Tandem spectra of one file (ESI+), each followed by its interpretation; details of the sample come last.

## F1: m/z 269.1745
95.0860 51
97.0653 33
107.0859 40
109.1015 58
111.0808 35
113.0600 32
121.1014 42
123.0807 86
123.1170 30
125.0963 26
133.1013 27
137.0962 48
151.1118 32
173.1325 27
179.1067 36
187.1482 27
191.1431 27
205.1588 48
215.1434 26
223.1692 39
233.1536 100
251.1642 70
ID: Level 3: related to the [M+H-H2O]+ ion of Dihydroartemisinin, CC1CCC2C(C)C(O)OC3OC4(C)CCC1C32OO4, with +H2 (+2.0157 Da). Ion formula C15H25O4+. Treat the relationship as a lead only. Elutes at 7.6 min.

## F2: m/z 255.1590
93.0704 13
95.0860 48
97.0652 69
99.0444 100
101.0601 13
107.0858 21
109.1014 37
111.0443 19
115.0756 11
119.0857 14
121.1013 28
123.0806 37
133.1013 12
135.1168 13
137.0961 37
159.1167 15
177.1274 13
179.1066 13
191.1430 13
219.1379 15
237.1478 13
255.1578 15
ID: Peaks explained: 99.0444 C5H7O2+, 97.0652 C6H9O+, 95.0860 C7H11+. The ion is C14H23O4+. Elutes at 7.6 min.

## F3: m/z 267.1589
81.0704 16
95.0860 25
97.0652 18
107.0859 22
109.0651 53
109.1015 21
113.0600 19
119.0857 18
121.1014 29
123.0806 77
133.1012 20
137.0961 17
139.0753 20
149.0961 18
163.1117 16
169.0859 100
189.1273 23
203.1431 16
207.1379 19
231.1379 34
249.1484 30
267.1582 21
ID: Peaks explained: 249.1484 C15H21O3+, 231.1379 C15H19O2+, 189.1273 C13H17O+, 169.0859 C9H13O3+, 109.0651 C7H9O+, 95.0860 C7H11+. The ion is C15H23O4+. Elutes at 7.6 min.

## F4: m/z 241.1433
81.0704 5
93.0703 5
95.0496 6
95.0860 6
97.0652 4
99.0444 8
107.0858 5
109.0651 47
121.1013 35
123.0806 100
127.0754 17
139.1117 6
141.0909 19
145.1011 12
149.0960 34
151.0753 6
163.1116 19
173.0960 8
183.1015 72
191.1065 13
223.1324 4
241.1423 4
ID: Fragments: 183.1015 C10H15O3+, 163.1116 C11H15O+, 141.0909 C8H13O2+, 109.0651 C7H9O+. The ion is C13H21O4+. Elutes at 7.6 min.

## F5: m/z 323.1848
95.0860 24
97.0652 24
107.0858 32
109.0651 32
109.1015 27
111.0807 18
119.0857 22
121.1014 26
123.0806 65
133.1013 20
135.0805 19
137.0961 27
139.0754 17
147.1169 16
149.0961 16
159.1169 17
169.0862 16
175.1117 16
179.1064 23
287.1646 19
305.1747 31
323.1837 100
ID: Unknown. Elutes at 7.5 min.

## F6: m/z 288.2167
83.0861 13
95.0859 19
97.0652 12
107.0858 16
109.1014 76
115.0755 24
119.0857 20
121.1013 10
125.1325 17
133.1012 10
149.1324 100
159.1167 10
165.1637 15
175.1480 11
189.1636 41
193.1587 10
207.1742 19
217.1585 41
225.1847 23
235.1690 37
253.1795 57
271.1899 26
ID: Ion C15H30NO4+, likely [M+NH4]+ of C15H26O4; structure open. Elutes at 7.6 min.

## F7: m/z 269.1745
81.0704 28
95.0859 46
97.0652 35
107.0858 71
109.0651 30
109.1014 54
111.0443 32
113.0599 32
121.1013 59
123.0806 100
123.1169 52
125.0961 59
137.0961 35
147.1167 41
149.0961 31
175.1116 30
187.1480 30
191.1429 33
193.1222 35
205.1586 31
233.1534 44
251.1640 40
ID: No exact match. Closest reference: Dihydroartemisinin, CC1CCC2C(C)C(O)OC3OC4(C)CCC1C32OO4 ([M+H-H2O]+ 267.1591), shifted by +2.0157 (+H2). That gives C15H25O4+. The scaffold is a hypothesis. Elutes at 7.5 min.

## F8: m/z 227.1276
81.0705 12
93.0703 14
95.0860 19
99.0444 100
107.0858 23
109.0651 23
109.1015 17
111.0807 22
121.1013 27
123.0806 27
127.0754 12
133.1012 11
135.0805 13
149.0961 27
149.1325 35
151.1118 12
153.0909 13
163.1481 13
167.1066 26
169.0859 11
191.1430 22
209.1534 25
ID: Assigned ions: 149.1325 C11H17+, 99.0444 C5H7O2+. The ion is C12H19O4+. Elutes at 7.5 min.

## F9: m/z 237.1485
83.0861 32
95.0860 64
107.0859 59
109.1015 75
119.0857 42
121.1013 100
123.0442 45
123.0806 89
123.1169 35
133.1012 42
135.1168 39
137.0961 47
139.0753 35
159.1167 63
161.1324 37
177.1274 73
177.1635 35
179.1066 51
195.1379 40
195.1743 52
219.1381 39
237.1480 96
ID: Assigned ions: 179.1066 C11H15O2+, 177.1274 C12H17O+, 159.1167 C12H15+, 109.1015 C8H13+, 107.0859 C8H11+, 95.0860 C7H11+. The ion is C14H21O3+. Elutes at 7.6 min.
Candidates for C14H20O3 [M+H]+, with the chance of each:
  CC(=O)C=C(C)C12OOC(C=C1C)CC2(C)C 9%
  CC(=O)C=C(C)C12OC1(C)C1OC1CC2(C)C 5%
  something else 86%

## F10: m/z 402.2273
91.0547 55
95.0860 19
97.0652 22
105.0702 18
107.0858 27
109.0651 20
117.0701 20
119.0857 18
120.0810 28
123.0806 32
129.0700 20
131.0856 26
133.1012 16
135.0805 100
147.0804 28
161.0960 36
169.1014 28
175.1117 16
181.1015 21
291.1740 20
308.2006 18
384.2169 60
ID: Main product ions: 384.2169 C23H30NO4+, 169.1014 C13H13+, 161.0960 C11H13O+, 147.0804 C10H11O+, 120.0810 C8H10N+, 91.0547 C7H7+. The ion is C23H32NO5+. Elutes at 7.6 min.

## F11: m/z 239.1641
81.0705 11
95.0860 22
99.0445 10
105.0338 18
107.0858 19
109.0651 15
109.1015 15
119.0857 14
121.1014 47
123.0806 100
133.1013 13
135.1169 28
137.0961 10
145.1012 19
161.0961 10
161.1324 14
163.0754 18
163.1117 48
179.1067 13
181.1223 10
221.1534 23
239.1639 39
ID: The ion is C14H23O3+. Elutes at 7.6 min.

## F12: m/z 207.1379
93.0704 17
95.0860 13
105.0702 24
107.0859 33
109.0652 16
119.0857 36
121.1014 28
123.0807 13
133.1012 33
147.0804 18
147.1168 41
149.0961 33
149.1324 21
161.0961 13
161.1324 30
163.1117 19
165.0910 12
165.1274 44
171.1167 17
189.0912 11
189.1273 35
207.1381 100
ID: Fragments: 189.1273 C13H17O+, 165.1274 C11H17O+, 119.0857 C9H11+, 107.0859 C8H11+. The ion is C13H19O2+. Elutes at 7.7 min.

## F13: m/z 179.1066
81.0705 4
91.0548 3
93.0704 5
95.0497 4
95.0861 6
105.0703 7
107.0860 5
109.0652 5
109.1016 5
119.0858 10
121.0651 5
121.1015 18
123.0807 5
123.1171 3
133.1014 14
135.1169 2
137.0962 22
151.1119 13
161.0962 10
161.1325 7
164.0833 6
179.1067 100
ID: Assigned ions: 161.0962 C11H13O+, 151.1119 C10H15O+, 119.0858 C9H11+. The ion is C11H15O2+. Class: Organooxygen compounds. Elutes at 7.6 min.

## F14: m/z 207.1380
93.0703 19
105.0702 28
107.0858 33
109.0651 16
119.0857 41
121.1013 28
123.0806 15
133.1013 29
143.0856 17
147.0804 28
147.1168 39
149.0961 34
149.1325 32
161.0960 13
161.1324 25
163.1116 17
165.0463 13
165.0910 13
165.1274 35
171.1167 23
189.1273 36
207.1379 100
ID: Assigned ions: 189.1273 C13H17O+, 165.1274 C11H17O+, 119.0857 C9H11+. The ion is C13H19O2+. Elutes at 7.6 min.

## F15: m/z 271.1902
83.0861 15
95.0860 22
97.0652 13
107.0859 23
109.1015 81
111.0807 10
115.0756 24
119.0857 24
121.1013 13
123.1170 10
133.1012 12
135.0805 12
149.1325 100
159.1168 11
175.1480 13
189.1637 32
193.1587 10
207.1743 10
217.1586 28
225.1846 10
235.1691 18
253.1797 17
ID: Ion C15H27O4+, likely [M+H]+ of C15H26O4; structure open. Elutes at 7.6 min.

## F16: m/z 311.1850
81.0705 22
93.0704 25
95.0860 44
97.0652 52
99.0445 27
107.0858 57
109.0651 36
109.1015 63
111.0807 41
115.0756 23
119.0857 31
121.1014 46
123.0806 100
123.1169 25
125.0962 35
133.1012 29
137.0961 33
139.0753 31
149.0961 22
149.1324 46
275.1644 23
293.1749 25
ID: The ion is C17H27O5+. Elutes at 7.6 min.

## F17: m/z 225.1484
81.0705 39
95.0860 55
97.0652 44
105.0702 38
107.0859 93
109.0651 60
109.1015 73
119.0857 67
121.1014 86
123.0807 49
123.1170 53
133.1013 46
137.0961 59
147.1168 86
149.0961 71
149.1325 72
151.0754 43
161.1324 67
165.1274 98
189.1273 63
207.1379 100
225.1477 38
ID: Ion C13H21O3+, likely [M+H]+ of C13H20O3; structure open. Elutes at 7.6 min.

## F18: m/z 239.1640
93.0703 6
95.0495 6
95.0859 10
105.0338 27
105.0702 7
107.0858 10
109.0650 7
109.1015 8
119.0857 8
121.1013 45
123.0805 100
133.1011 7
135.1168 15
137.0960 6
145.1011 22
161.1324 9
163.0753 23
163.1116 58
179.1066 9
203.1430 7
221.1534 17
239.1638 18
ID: Ion C14H23O3+, likely [M+H]+ of C14H22O3; structure open. Elutes at 7.5 min.

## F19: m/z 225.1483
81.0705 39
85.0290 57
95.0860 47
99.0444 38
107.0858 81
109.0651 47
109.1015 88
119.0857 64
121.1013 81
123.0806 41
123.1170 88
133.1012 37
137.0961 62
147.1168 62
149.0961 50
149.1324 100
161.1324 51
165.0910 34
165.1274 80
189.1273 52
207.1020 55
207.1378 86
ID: Ion C13H21O3+, likely [M+H]+ of C13H20O3; structure open. Elutes at 7.5 min.

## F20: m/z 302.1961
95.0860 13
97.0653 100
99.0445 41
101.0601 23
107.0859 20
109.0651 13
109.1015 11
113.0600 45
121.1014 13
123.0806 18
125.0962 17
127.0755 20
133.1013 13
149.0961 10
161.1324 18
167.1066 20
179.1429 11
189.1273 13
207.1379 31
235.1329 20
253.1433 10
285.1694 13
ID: The ion is C15H28NO5+. Elutes at 7.6 min.

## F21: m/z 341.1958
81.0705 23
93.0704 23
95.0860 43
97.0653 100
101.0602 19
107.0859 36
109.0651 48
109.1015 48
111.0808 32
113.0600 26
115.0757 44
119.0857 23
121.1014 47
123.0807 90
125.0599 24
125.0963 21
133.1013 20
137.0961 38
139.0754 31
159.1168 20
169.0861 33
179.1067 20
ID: Fragment formulas: 109.1015 C8H13+, 109.0651 C7H9O+, 97.0653 C6H9O+. Ion formula probably C18H29O6+. Elutes at 7.6 min.

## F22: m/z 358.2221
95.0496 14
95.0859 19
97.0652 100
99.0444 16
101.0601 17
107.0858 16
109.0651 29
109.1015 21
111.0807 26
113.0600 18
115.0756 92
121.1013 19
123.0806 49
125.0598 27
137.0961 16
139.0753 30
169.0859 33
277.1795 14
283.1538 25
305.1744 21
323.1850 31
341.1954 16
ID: Peaks explained: 169.0859 C9H13O3+, 115.0756 C6H11O2+, 97.0652 C6H9O+. The ion is C18H32NO6+. Elutes at 7.5 min.

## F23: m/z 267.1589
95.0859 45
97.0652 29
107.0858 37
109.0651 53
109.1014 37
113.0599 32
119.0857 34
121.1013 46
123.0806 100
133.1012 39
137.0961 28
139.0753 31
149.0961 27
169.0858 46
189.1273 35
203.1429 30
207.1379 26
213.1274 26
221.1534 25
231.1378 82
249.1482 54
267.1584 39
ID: The ion is C15H23O4+. Elutes at 7.5 min.

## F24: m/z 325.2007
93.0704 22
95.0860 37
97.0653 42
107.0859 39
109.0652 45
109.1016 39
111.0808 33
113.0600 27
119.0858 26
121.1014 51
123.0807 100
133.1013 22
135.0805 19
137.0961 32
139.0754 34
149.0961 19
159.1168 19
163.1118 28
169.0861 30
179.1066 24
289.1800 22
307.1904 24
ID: Fragment formulas: 139.0754 C8H11O2+, 109.1016 C8H13+, 109.0652 C7H9O+, 107.0859 C8H11+, 97.0653 C6H9O+, 95.0860 C7H11+. The ion is C18H29O5+. Elutes at 7.6 min.

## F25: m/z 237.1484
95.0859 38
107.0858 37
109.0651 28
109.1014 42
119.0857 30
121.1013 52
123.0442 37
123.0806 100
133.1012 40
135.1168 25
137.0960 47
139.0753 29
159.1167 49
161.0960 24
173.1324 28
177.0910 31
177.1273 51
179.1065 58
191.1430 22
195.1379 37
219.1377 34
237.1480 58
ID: Fragments: 179.1065 C11H15O2+, 177.1273 C12H17O+, 159.1167 C12H15+, 109.1014 C8H13+. The ion is C14H21O3+. Elutes at 7.5 min.
Candidates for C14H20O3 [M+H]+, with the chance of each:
  CC(=O)C=C(C)C12OOC(C=C1C)CC2(C)C 17%
  CC(=O)C=C(C)C12OC1(C)C1OC1CC2(C)C 5%
  something else 78%

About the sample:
Source given for the study: environmental samples
Acquired on: Q Exactive
Sample: extract: PPL solid-phase extraction; material: seawater dissolved organic matter; method: positive mode
Data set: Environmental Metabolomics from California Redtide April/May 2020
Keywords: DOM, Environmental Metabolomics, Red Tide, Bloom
